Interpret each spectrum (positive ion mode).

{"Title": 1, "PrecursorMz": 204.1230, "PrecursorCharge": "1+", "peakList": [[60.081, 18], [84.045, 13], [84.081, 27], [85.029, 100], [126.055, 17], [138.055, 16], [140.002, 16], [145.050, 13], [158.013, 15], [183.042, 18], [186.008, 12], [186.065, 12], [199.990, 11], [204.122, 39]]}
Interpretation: Composition C9H18NO4+; not identified further. Confidence 1.00. tR 15 s.
Peak formulas, by exact mass: m/z 204.122 precursor; m/z 145.050 C6H9O4+; m/z 138.055 C7H8NO2+; m/z 126.055 C6H8NO2+; m/z 85.029 C4H5O2+; m/z 84.081 C5H10N+; m/z 84.045 C4H6NO+; m/z 60.081 C3H10N+

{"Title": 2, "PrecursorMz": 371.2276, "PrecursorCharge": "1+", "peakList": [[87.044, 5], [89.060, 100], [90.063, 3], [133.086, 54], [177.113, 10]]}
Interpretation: Composition C16H35O9+; not identified further. Confidence 0.99. tR 147 s.
Peak formulas, by exact mass: m/z 177.113 C8H17O4+; m/z 133.086 C6H13O3+; m/z 89.060 C4H9O2+; m/z 87.044 C4H7O2+

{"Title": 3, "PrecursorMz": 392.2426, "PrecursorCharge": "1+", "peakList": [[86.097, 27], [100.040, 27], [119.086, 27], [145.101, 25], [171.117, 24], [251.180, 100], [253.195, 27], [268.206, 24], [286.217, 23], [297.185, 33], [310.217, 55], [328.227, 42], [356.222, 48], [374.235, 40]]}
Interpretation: No annotation. tR 208 s.

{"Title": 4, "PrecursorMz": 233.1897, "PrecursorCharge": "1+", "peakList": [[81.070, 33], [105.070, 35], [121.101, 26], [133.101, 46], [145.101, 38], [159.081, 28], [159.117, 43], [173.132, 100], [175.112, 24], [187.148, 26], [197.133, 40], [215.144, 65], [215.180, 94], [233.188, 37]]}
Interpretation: Composition C16H25O+; not identified further. Confidence 1.00. tR 228 s.
Peak formulas, by exact mass: m/z 233.188 precursor; m/z 215.180 C16H23+; m/z 187.148 C14H19+; m/z 175.112 C12H15O+; m/z 173.132 C13H17+; m/z 159.117 C12H15+; m/z 145.101 C11H13+; m/z 133.101 C10H13+; m/z 121.101 C9H13+; m/z 105.070 C8H9+; m/z 81.070 C6H9+

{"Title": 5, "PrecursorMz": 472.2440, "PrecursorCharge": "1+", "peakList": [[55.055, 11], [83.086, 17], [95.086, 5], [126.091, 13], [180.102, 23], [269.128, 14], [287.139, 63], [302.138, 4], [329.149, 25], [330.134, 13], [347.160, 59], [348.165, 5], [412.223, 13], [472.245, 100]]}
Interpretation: C25H34N3O6+; most likely C25H33N3O6 as [M+H]+. No structure assigned. Confidence 0.90. tR 243 s.
Peak formulas, by exact mass: m/z 472.245 precursor; m/z 412.223 C23H30N3O4+; m/z 347.160 C18H23N2O5+; m/z 330.134 C18H20NO5+; m/z 329.149 C18H21N2O4+; m/z 302.138 C17H20NO4+; m/z 287.139 C16H19N2O3+; m/z 269.128 C16H17N2O2+; m/z 180.102 C10H14NO2+; m/z 126.091 C7H12NO+; m/z 95.086 C7H11+; m/z 83.086 C6H11+; m/z 55.055 C4H7+

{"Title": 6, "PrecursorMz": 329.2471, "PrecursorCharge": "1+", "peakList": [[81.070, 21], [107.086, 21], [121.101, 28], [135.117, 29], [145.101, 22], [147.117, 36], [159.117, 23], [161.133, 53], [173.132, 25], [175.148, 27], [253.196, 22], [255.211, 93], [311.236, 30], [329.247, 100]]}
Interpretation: Level 3: related to the [M+H-H2O]+ ion of Androsterone, CC12CCC3C(CCC4CC(O)CCC43C)C1CCC2=O, with +C3H4O (+56.0262 Da). That gives C22H33O2+. The formula is firmer than the structure. tR 269 s.
Peak formulas, by exact mass: m/z 329.247 precursor; m/z 311.236 C22H31O+; m/z 255.211 C19H27+; m/z 175.148 C13H19+; m/z 173.132 C13H17+; m/z 161.133 C12H17+; m/z 159.117 C12H15+; m/z 147.117 C11H15+; m/z 145.101 C11H13+; m/z 135.117 C10H15+; m/z 121.101 C9H13+; m/z 107.086 C8H11+; m/z 81.070 C6H9+

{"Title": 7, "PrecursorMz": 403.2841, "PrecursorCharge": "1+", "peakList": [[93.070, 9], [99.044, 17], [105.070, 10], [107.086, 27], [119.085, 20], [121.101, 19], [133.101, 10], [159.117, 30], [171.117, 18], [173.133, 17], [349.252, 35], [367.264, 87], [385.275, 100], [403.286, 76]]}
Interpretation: Level 3: related to the [M+H]+ ion of Carda-5,20(22)-dienolide, 3,14-dihydroxy-, (3beta,9xi)-, CC12CCC(O)CC1=CCC1C2CCC2(C)C(C3=CC(=O)OC3)CCC12O, with +C2H6 (+30.0470 Da). So [M+H]+ of C25H38O4. The formula is firmer than the structure. tR 274 s.
Peak formulas, by exact mass: m/z 403.286 precursor; m/z 385.275 C25H37O3+; m/z 367.264 C25H35O2+; m/z 349.252 C25H33O+; m/z 173.133 C13H17+; m/z 159.117 C12H15+; m/z 133.101 C10H13+; m/z 121.101 C9H13+; m/z 119.085 C9H11+; m/z 107.086 C8H11+; m/z 105.070 C8H9+; m/z 93.070 C7H9+

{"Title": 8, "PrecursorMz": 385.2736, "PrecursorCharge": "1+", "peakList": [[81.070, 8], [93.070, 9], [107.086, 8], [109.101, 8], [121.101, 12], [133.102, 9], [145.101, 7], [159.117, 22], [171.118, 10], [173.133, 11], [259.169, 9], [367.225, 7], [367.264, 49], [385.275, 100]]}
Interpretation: Composition C25H37O3+; not identified further. Confidence 1.00. tR 279 s.
Peak formulas, by exact mass: m/z 385.275 precursor; m/z 367.264 C25H35O2+; m/z 259.169 C17H23O2+; m/z 173.133 C13H17+; m/z 171.118 C13H15+; m/z 159.117 C12H15+; m/z 145.101 C11H13+; m/z 133.102 C10H13+; m/z 121.101 C9H13+; m/z 109.101 C8H13+; m/z 107.086 C8H11+; m/z 93.070 C7H9+; m/z 81.070 C6H9+

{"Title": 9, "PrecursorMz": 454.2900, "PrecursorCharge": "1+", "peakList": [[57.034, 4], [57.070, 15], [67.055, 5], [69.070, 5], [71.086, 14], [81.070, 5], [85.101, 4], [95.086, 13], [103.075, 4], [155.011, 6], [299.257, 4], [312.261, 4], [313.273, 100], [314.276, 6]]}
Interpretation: Composition C21H45NO7P+; not identified further. Confidence 1.00. tR 364 s.
Peak formulas, by exact mass: m/z 313.273 C19H37O3+; m/z 299.257 C18H35O3+; m/z 155.011 C3H8O5P+; m/z 95.086 C7H11+; m/z 81.070 C6H9+; m/z 71.086 C5H11+; m/z 69.070 C5H9+; m/z 67.055 C5H7+; m/z 57.070 C4H9+

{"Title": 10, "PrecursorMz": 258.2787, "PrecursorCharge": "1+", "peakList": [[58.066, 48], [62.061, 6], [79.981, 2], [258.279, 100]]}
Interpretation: Composition C16H36NO+; not identified further. Confidence 0.99. tR 372 s.
Peak formulas, by exact mass: m/z 258.279 precursor; m/z 62.061 C2H8NO+; m/z 58.066 C3H8N+

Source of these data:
Organism or sample type: Rattus norvegicus
Mass spectrometer: Q Exactive
Preparation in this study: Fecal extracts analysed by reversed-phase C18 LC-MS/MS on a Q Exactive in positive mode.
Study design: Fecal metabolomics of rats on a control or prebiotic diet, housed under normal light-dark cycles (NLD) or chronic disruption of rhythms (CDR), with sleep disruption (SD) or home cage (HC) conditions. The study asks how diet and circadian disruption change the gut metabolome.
Treatment: control diet
Material: feces
Setting: chronic disruption of rhythms
Project: ONR Primary - Rat - fecal
Accession: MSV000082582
